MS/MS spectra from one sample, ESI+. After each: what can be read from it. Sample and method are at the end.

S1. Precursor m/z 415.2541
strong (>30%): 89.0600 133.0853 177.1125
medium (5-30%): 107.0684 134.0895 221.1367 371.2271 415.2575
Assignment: Ion C18H39O10+, likely [M+H]+ of C18H38O10; structure open. Likely class: Organooxygen compounds. Confidence 0.97. RT 34 s.
Possible structures for C18H38O10 [M+H]+ (probability): Nonaethylene glycol, OCCOCCOCCOCCOCCOCCOCCOCCOCCO 0.30; something else 0.70
Annotated peaks: 89.0600 = C4H9O2+; 133.0853 = C6H13O3+; 177.1125 = C8H17O4+; 371.2271 = C16H35O9+ (C2H4O lost); 415.2575 = C18H39O10+ (precursor)

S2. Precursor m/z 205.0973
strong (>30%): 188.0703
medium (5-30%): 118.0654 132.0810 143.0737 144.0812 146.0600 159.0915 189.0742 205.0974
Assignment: C11H12N2O2, seen as [M+H]+. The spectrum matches Tryptophan, NC(Cc1c[nH]c2ccccc12)C(=O)O (MSI level 2). The spectrum does not separate it from O=C(O)CNCc1c[nH]c2ccccc12. Compound class: Organoheterocyclic compounds / Indoles and derivatives. RT 34 s.
Annotated peaks: 118.0654 = C8H8N+ (C3H5NO2 lost); 132.0810 = C9H10N+ (C2H3NO2 lost); 144.0812 = C10H10N+ (CH3NO2 lost); 146.0600 = C9H8NO+ (C2H5NO lost); 159.0915 = C10H11N2+ (CH2O2 lost); 188.0703 = C11H10NO2+ (NH3 lost); 205.0974 = C11H13N2O2+ (precursor)

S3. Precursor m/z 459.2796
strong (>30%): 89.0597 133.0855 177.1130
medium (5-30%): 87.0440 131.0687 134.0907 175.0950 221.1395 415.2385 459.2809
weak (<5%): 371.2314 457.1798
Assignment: Formula C20H42O11, ion [M+H]+. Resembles decaethylene glycol (OCCOCCOCCOCCOCCOCCOCCOCCOCCOCCO) but not peak for peak; possibly an isomer. Compound class: Organic oxygen compounds / Organooxygen compounds. RT 35 s.
Annotated peaks: 87.0440 = C4H7O2+; 89.0597 = C4H9O2+; 133.0855 = C6H13O3+; 177.1130 = C8H17O4+; 221.1395 = C10H21O5+; 459.2809 = C20H43O11+ (precursor)

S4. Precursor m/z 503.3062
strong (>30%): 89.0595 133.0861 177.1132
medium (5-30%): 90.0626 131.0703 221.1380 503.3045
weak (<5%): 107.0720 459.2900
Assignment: Ion formula probably C22H47O12+. This ion alone may not settle the call. Confidence 0.73. RT 42 s.
Annotated peaks: 89.0595 = C4H9O2+; 131.0703 = C6H11O3+; 133.0861 = C6H13O3+; 177.1132 = C8H17O4+; 221.1380 = C10H21O5+; 503.3045 = C22H47O12+ (precursor)

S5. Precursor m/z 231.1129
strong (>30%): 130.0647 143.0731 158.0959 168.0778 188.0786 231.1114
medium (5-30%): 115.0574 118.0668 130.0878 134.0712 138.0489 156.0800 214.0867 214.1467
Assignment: Ion formula C13H15N2O2+; adduct and structure open. Confidence 1.00. RT 49 s.
Possible structures for C13H14N2O2 [M+H]+ (probability): Tetrahydroharman-3-carboxylic acid, CC1NC(C(=O)O)Cc2c1[nH]c1ccccc21 0.21; something else 0.79
Annotated peaks: 130.0647 = C9H8N+; 143.0731 = C10H9N+•; 156.0800 = C11H10N+ (C2H5NO2 lost); 158.0959 = C11H12N+ (C2H3NO2 lost); 214.0867 = C13H12NO2+ (NH3 lost); 231.1114 = C13H15N2O2+ (precursor)

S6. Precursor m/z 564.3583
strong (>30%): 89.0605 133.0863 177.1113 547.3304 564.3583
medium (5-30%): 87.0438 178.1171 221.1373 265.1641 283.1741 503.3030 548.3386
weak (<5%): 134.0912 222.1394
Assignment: [M+NH4]+ of C24H50O13: dodecaethylene glycol, OCCOCCOCCOCCOCCOCCOCCOCCOCCOCCOCCOCCO, or an isomer much like it. Likely class: Organooxygen compounds. Confidence 0.95. RT 61 s.
Possible structures for C24H50O13 [M+NH4]+ (probability): dodecaethylene glycol, OCCOCCOCCOCCOCCOCCOCCOCCOCCOCCOCCOCCO 0.48; something else 0.52
Annotated peaks: 87.0438 = C4H7O2+; 89.0605 = C4H9O2+; 133.0863 = C6H13O3+; 177.1113 = C8H17O4+; 265.1641 = C12H25O6+; 283.1741 = C12H27O7+; 547.3304 = C24H51O13+ (NH3 lost); 564.3583 = C24H54NO13+ (precursor)

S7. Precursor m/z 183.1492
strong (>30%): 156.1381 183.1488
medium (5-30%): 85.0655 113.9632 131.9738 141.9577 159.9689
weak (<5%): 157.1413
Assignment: Ion C10H19N2O+, likely [M+H]+ of C10H18N2O; structure open. Confidence 0.92. RT 71 s.
Annotated peaks: 85.0655 = C5H9O+ (C5H10N2 lost); 156.1381 = C9H18NO+ (HCN lost); 183.1488 = C10H19N2O+ (precursor)

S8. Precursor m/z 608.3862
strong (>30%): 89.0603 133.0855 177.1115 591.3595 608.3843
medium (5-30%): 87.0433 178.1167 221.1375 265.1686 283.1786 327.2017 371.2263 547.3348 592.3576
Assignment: [M+NH4]+ of C26H54O14: HO-PEG13-OH, OCCOCCOCCOCCOCCOCCOCCOCCOCCOCCOCCOCCOCCO, or an isomer much like it. Likely class: Organooxygen compounds. Confidence 0.92. RT 85 s.
Possible structures for C26H54O14 [M+NH4]+ (probability): HO-PEG13-OH, OCCOCCOCCOCCOCCOCCOCCOCCOCCOCCOCCOCCOCCO 0.42; something else 0.58
Annotated peaks: 87.0433 = C4H7O2+; 89.0603 = C4H9O2+; 133.0855 = C6H13O3+; 177.1115 = C8H17O4+; 221.1375 = C10H21O5+; 265.1686 = C15H23NO3+•; 327.2017 = C14H31O8+; 371.2263 = C16H35O9+; 547.3348 = C24H51O13+ (C2H7NO lost); 591.3595 = C26H55O14+ (NH3 lost); 608.3843 = C26H58NO14+ (precursor)

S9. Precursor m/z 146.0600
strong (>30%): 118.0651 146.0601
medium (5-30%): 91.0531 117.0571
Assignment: Ion formula C9H8NO+; adduct and structure open. Confidence 1.00. RT 145 s.
Annotated peaks: 117.0571 = C8H7N+•; 118.0651 = C8H8N+ (CO lost); 146.0601 = C9H8NO+ (precursor)

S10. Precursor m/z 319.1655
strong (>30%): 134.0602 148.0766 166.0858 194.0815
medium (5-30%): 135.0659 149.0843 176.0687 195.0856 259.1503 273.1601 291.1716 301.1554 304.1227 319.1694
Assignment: Ion C17H23N2O4+, likely [M+H]+ of C17H22N2O4; structure open. Confidence 0.84. RT 146 s.
Annotated peaks: 134.0602 = C8H8NO+; 148.0766 = C9H10NO+; 149.0843 = C9H11NO+•; 166.0858 = C9H12NO2+; 194.0815 = C10H12NO3+; 273.1601 = C16H21N2O2+ (CH2O2 lost); 291.1716 = C16H23N2O3+ (CO lost); 301.1554 = C17H21N2O3+ (H2O lost)

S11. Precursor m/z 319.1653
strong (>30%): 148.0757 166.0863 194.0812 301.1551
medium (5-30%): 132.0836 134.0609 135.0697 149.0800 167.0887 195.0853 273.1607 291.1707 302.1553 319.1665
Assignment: Ion C17H23N2O4+, likely [M+H]+ of C17H22N2O4; structure open. Confidence 0.95. RT 147 s.
Annotated peaks: 134.0609 = C8H8NO+; 148.0757 = C9H10NO+; 166.0863 = C9H12NO2+; 194.0812 = C10H12NO3+; 273.1607 = C16H21N2O2+ (CH2O2 lost); 291.1707 = C16H23N2O3+ (CO lost); 301.1551 = C17H21N2O3+ (H2O lost); 319.1665 = C17H23N2O4+ (precursor)

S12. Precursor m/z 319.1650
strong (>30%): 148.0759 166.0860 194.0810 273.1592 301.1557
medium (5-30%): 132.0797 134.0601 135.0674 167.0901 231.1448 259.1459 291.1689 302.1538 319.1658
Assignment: Ion C17H23N2O4+, likely [M+H]+ of C17H22N2O4; structure open. Confidence 0.96. RT 148 s.
Annotated peaks: 134.0601 = C8H8NO+; 148.0759 = C9H10NO+; 166.0860 = C9H12NO2+; 194.0810 = C10H12NO3+; 273.1592 = C16H21N2O2+ (CH2O2 lost); 301.1557 = C17H21N2O3+ (H2O lost); 319.1658 = C17H23N2O4+ (precursor)

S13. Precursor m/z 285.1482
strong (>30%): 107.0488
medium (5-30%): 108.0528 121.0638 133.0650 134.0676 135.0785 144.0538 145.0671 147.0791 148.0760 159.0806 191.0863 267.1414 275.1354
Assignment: Ion formula C18H21O3+; adduct and structure open. This ion alone may not settle the call. Confidence 0.91. RT 163 s.
Annotated peaks: 107.0488 = C7H7O+; 133.0650 = C9H9O+; 159.0806 = C11H11O+; 191.0863 = C15H11+ (C3H10O3 lost)

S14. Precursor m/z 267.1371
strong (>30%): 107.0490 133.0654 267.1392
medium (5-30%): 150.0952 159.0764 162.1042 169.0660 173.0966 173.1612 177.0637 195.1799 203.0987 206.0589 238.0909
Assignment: Ion formula C18H19O2+; adduct and structure open. Confidence 0.93. RT 164 s.
Possible structures (probability): Enterodiol, OCC(Cc1cccc(O)c1)C(CO)Cc1cccc(O)c1 as [M+H-2H2O]+ 0.26; Dienestrol, CC=C(C(=CC)c1ccc(O)cc1)c1ccc(O)cc1 as [M+H]+ 0.03; something else 0.71
Annotated peaks: 107.0490 = C7H7O+; 133.0654 = C9H9O+; 162.1042 = C11H14O+•; 173.0966 = C12H13O+ (C6H6O lost); 267.1392 = C18H19O2+ (precursor)

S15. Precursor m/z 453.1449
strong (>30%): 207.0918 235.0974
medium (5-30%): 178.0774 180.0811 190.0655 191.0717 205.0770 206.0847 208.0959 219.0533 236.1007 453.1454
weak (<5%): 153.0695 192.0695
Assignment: Ion formula C22H22ClN6O3+; adduct and structure open. Confidence 0.93. RT 169 s.
Annotated peaks: 153.0695 = C12H9+; 178.0774 = C14H10+•; 180.0811 = C13H10N+; 190.0655 = C14H8N+; 207.0918 = C14H11N2+; 219.0533 = C8H12ClN2O3+; 235.0974 = C14H11N4+; 453.1454 = C22H22ClN6O3+ (precursor)

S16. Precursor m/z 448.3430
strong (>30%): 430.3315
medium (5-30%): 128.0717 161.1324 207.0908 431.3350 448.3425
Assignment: Ion formula C27H46NO4+; adduct and structure open. Likely class: Steroids and steroid derivatives. Confidence 1.00. RT 172 s.
Annotated peaks: 128.0717 = C6H10NO2+; 161.1324 = C12H17+; 430.3315 = C27H44NO3+ (H2O lost); 448.3425 = C27H46NO4+ (precursor)

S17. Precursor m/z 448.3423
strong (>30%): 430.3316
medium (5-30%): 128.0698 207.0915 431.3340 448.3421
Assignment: Ion formula C27H46NO4+; adduct and structure open. Confidence 1.00. RT 172 s.
Annotated peaks: 128.0698 = C6H10NO2+; 430.3316 = C27H44NO3+ (H2O lost); 448.3421 = C27H46NO4+ (precursor)

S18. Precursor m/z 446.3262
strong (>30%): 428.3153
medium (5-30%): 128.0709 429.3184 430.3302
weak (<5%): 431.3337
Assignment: Ion formula C27H44NO4+; adduct and structure open. Likely class: Steroids and steroid derivatives. Confidence 1.00. RT 180 s.
Annotated peaks: 128.0709 = C6H10NO2+; 428.3153 = C27H42NO3+ (H2O lost)

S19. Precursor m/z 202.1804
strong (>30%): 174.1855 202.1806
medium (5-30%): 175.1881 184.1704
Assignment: Ion formula C11H24NO2+; adduct and structure open. Confidence 1.00. RT 184 s.
Annotated peaks: 174.1855 = C10H24NO+ (CO lost); 184.1704 = C11H22NO+ (H2O lost); 202.1806 = C11H24NO2+ (precursor)

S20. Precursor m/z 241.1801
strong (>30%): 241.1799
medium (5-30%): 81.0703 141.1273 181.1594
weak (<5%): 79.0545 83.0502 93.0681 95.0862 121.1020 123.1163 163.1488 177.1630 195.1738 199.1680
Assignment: Ion formula C14H25O3+; adduct and structure open. Confidence 0.99. RT 202 s.
Annotated peaks: 79.0545 = C6H7+; 81.0703 = C6H9+; 83.0502 = C5H7O+; 95.0862 = C7H11+; 121.1020 = C9H13+; 123.1163 = C9H15+; 141.1273 = C9H17O+; 163.1488 = C12H19+ (C2H6O3 lost); 177.1630 = C13H21+ (CH2O2 + H2O lost); 181.1594 = C12H21O+ (C2H4O2 lost); 195.1738 = C13H23O+ (CH2O2 lost); 241.1799 = C14H25O3+ (precursor)

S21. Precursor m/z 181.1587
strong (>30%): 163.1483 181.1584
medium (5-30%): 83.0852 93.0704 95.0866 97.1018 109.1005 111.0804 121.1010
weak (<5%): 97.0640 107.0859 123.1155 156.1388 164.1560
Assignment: Ion formula C12H21O+; adduct and structure open. Confidence 1.00. RT 207 s.
Annotated peaks: 83.0852 = C6H11+ (C6H10O lost); 93.0704 = C7H9+ (C5H12O lost); 95.0866 = C7H11+ (C5H10O lost); 97.0640 = C6H9O+ (C6H12 lost); 97.1018 = C7H13+ (C5H8O lost); 107.0859 = C8H11+ (C4H10O lost); 109.1005 = C8H13+ (C4H8O lost); 111.0804 = C7H11O+ (C5H10 lost); 121.1010 = C9H13+ (C3H8O lost); 163.1483 = C12H19+ (H2O lost); 181.1584 = C12H21O+ (precursor)

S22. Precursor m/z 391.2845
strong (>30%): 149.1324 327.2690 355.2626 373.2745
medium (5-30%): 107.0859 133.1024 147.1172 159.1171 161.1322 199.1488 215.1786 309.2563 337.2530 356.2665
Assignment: Ion C24H39O4+, likely [M+H]+ of C24H38O4; structure open. Likely class: Steroids and steroid derivatives. Confidence 0.96. RT 207 s.
Possible structures for C24H38O4 [M+H]+ (probability): 12-Ketolithocholic acid, CC(CCC(=O)O)C1CCC2C3CCC4CC(O)CCC4(C)C3CC(=O)C12C 0.21; 3beta-Hydroxy-11-oxo-5beta-cholan-24-oic Acid, CC(CCC(=O)O)C1CCC2C3CCC4CC(O)CCC4(C)C3C(=O)CC12C 0.06; 3a,7k-chenodeoxy-cholic-acid, CC(CCC(=O)O)C1CCC2C3C(=O)CC4CC(O)CCC4(C)C3CCC12C 0.06; 7beta-Hydroxy-12-oxo-5beta-cholan-24-oic Acid, CC(CCC(=O)O)C1CCC2C3C(O)CC4CCCCC4(C)C3CC(=O)C12C 0.03; something else 0.64
Annotated peaks: 107.0859 = C8H11+; 147.1172 = C11H15+; 149.1324 = C11H17+; 159.1171 = C12H15+; 161.1322 = C12H17+; 199.1488 = C15H19+; 215.1786 = C16H23+; 327.2690 = C23H35O+ (CH2O2 + H2O lost); 337.2530 = C24H33O+ (3 H2O lost); 355.2626 = C24H35O2+ (2 H2O lost); 373.2745 = C24H37O3+ (H2O lost)

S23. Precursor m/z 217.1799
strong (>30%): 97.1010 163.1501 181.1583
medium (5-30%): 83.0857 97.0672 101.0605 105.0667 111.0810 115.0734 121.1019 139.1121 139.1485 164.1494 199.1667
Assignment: Ion C12H25O3+, likely [M+H]+ of C12H24O3; structure open. Confidence 0.97. RT 208 s.
Annotated peaks: 83.0857 = C6H11+; 97.1010 = C7H13+; 101.0605 = C5H9O2+; 111.0810 = C7H11O+; 121.1019 = C9H13+ (C3H12O3 lost); 139.1121 = C9H15O+ (C3H10O2 lost); 139.1485 = C10H19+ (C2H6O3 lost); 181.1583 = C12H21O+ (2 H2O lost)

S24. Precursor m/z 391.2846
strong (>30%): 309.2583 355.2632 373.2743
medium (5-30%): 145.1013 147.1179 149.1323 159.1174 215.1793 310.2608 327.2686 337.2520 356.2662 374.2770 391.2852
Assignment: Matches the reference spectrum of 12-Ketolithocholic acid. Formula C24H38O4, ion [M+H]+, structure CC(CCC(=O)O)C1CCC2C3CCC4CC(O)CCC4(C)C3CC(=O)C12C. RT 209 s.
Annotated peaks: 145.1013 = C11H13+; 147.1179 = C11H15+; 149.1323 = C11H17+; 159.1174 = C12H15+; 215.1793 = C16H23+; 309.2583 = C23H33+ (CH6O4 lost); 327.2686 = C23H35O+ (CH2O2 + H2O lost); 337.2520 = C24H33O+ (3 H2O lost); 355.2632 = C24H35O2+ (2 H2O lost); 373.2743 = C24H37O3+ (H2O lost); 391.2852 = C24H39O4+ (precursor)

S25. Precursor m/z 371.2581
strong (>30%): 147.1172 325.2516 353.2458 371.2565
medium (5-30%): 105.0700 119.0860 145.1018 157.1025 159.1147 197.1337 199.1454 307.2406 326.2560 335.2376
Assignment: Ion formula C24H35O3+; adduct and structure open. Likely class: Steroids and steroid derivatives. Confidence 1.00. RT 211 s.
Possible structures (probability): 3,12-Diketocholanic acid, CC(CCC(=O)O)C1CCC2C3CCC4CC(=O)CCC4(C)C3CC(=O)C12C as [M+H-H2O]+ 0.38; 3-alpha-7-beta-12-keto, CC(CCC(=O)O)C1CCC2C3C(O)CC4CC(O)CCC4(C)C3CC(=O)C12C as [M+H-2H2O]+ 0.03; something else 0.59
Annotated peaks: 105.0700 = C8H9+; 119.0860 = C9H11+; 145.1018 = C11H13+; 147.1172 = C11H15+; 325.2516 = C23H33O+ (CH2O2 lost); 335.2376 = C24H31O+ (2 H2O lost); 371.2565 = C24H35O3+ (precursor)

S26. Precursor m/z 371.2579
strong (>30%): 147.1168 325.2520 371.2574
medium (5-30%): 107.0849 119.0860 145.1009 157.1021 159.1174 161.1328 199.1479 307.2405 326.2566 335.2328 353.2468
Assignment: Ion formula C24H35O3+; adduct and structure open. Likely class: Steroids and steroid derivatives. Confidence 1.00. RT 213 s.
Annotated peaks: 107.0849 = C8H11+; 119.0860 = C9H11+; 145.1009 = C11H13+; 147.1168 = C11H15+; 157.1021 = C12H13+; 159.1174 = C12H15+; 161.1328 = C12H17+; 199.1479 = C15H19+; 325.2520 = C23H33O+ (CH2O2 lost); 353.2468 = C24H33O2+ (H2O lost); 371.2574 = C24H35O3+ (precursor)

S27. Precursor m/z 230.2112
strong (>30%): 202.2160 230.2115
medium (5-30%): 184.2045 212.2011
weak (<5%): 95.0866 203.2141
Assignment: Ion C13H28NO2+, likely [M+H]+ of C13H27NO2; structure open. Confidence 0.97. RT 217 s.
Annotated peaks: 95.0866 = C7H11+; 202.2160 = C12H28NO+ (CO lost); 212.2011 = C13H26NO+ (H2O lost); 230.2115 = C13H28NO2+ (precursor)

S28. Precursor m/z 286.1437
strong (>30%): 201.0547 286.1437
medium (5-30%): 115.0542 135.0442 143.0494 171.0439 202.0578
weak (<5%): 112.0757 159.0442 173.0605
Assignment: C17H19NO3, seen as [M+H]+. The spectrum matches Piperine, O=C(C=CC=Cc1ccc2c(c1)OCO2)N1CCCCC1 (MSI level 2). A positional isomer or stereoisomer could give the same spectrum. Compound class: Alkaloids and derivatives. RT 217 s.
Annotated peaks: 112.0757 = C6H10NO+ from *C(=O)N1CCCCC1; 115.0542 = C9H7+; 135.0442 = C8H7O2+; 143.0494 = C10H7O+; 159.0442 = C10H7O2+; 171.0439 = C11H7O2+; 173.0605 = C11H9O2+ from *C=CC=Cc1ccc2c(c1)OCO2; 201.0547 = C12H9O3+ from *C(=O)C=CC=Cc1ccc2c(c1)OCO2; 286.1437 = C17H20NO3+ (precursor)

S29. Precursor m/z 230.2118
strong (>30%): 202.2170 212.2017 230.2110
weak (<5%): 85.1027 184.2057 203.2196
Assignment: Ion C13H28NO2+, likely [M+H]+ of C13H27NO2; structure open. Confidence 0.98. RT 218 s.
Annotated peaks: 184.2057 = C12H26N+ (CH2O2 lost); 202.2170 = C12H28NO+ (CO lost); 212.2017 = C13H26NO+ (H2O lost); 230.2110 = C13H28NO2+ (precursor)

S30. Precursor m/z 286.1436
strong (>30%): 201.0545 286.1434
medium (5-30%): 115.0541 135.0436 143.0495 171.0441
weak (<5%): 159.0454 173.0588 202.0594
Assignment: [M+H]+, C17H19NO3, O=C(C=CC=Cc1ccc2c(c1)OCO2)N1CCCCC1, Piperine [level 2] Isomers are not excluded. RT 218 s.
Annotated peaks: 115.0541 = C9H7+; 135.0436 = C8H7O2+; 143.0495 = C10H7O+; 171.0441 = C11H7O2+; 201.0545 = C12H9O3+ from *C(=O)C=CC=Cc1ccc2c(c1)OCO2; 286.1434 = C17H20NO3+ (precursor)

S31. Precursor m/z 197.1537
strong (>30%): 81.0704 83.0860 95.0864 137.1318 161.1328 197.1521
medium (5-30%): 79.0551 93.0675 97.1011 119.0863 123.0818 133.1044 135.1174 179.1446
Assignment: Ion formula C12H21O2+; adduct and structure open. Confidence 1.00. RT 218 s.
Annotated peaks: 79.0551 = C6H7+; 81.0704 = C6H9+; 83.0860 = C6H11+; 95.0864 = C7H11+; 97.1011 = C7H13+; 119.0863 = C9H11+ (C3H10O2 lost); 135.1174 = C10H15+ (C2H6O2 lost); 137.1318 = C10H17+ (C2H4O2 lost); 161.1328 = C12H17+ (2 H2O lost); 197.1521 = C12H21O2+ (precursor)

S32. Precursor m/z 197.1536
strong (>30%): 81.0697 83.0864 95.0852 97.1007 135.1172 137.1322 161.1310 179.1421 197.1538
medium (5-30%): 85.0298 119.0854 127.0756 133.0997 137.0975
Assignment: Ion formula C12H21O2+; adduct and structure open. Confidence 1.00. RT 220 s.
Annotated peaks: 81.0697 = C6H9+; 83.0864 = C6H11+; 95.0852 = C7H11+; 97.1007 = C7H13+; 119.0854 = C9H11+ (C3H10O2 lost); 127.0756 = C7H11O2+ (C5H10 lost); 135.1172 = C10H15+ (C2H6O2 lost); 137.1322 = C10H17+ (C2H4O2 lost); 197.1538 = C12H21O2+ (precursor)

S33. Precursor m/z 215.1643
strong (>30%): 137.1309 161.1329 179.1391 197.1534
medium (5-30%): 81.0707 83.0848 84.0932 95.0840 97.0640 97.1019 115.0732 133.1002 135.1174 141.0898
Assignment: Ion formula C12H23O3+; adduct and structure open. This ion alone may not settle the call. Confidence 0.98. RT 221 s.
Annotated peaks: 81.0707 = C6H9+; 83.0848 = C6H11+; 97.0640 = C6H9O+; 97.1019 = C7H13+; 135.1174 = C10H15+ (C2H8O3 lost); 161.1329 = C12H17+ (3 H2O lost); 197.1534 = C12H21O2+ (H2O lost)

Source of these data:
Source: Homo sapiens
MS platform: maXis
Preparation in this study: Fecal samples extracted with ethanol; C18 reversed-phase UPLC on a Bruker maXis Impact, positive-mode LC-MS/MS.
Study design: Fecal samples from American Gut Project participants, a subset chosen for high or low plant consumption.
Extract: ethanol
Material: feces
Method: C18 RP-UPLC, Bruker maXis Impact, positive mode
Data set: AGP high/low plant consumption subset
MassIVE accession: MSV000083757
